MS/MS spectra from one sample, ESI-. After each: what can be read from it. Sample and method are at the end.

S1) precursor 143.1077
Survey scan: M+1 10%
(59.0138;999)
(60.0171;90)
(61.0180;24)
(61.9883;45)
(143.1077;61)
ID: Likely formula C8H16O2 ([M-H]-, ion C8H15O2-). It comes off at 1.3 min. Energy setting: 30.
Candidates for C8H16O2 [M-H]-, with the chance of each: Hexyl acetate, CCCCCCOC(C)=O 26% | none of these 74%
Peak formulas, by exact mass: 59.0138 = C2H3O2- (C6H12 lost) | 143.1077 = C8H15O2- (precursor)

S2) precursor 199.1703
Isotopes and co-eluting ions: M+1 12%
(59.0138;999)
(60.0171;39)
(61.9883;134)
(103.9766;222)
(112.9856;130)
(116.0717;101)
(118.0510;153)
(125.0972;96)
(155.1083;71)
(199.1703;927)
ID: Composition C12H23O2-; not identified further. It comes off at 1.4 min. Energy setting: 30.
Peak formulas, by exact mass: 59.0138 = C2H3O2- | 125.0972 = C8H13O- (C4H10O lost) | 155.1083 = C9H15O2- (C3H8 lost) | 199.1703 = C12H23O2- (precursor)

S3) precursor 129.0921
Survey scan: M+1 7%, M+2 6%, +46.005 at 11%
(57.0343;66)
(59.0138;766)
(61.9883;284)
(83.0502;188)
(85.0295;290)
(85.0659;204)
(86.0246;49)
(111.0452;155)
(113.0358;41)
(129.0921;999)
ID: Composition C7H13O2-; not identified further. It comes off at 1.4 min. Energy setting: 30.
Peak formulas, by exact mass: 57.0343 = C3H5O- (C4H8O lost) | 59.0138 = C2H3O2- (C5H10 lost) | 83.0502 = C5H7O- (C2H6O lost) | 85.0295 = C4H5O2- (C3H8 lost) | 85.0659 = C5H9O- (C2H4O lost) | 129.0921 = C7H13O2- (precursor)

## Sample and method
Organism: Homo sapiens
Acquired on: Thermo Q Exactive Orbitrap
Preparation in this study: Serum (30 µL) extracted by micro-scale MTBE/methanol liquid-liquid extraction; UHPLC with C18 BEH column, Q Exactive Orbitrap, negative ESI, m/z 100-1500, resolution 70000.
Material: blood serum
Treatment: placebo
Clinical group: healthy control
Run details: chromatography: Reversed phase; ACQUITY UPLC BEH C18 (50 x 2.1 mm, 1.7 µm); sample source: Blood serum
Data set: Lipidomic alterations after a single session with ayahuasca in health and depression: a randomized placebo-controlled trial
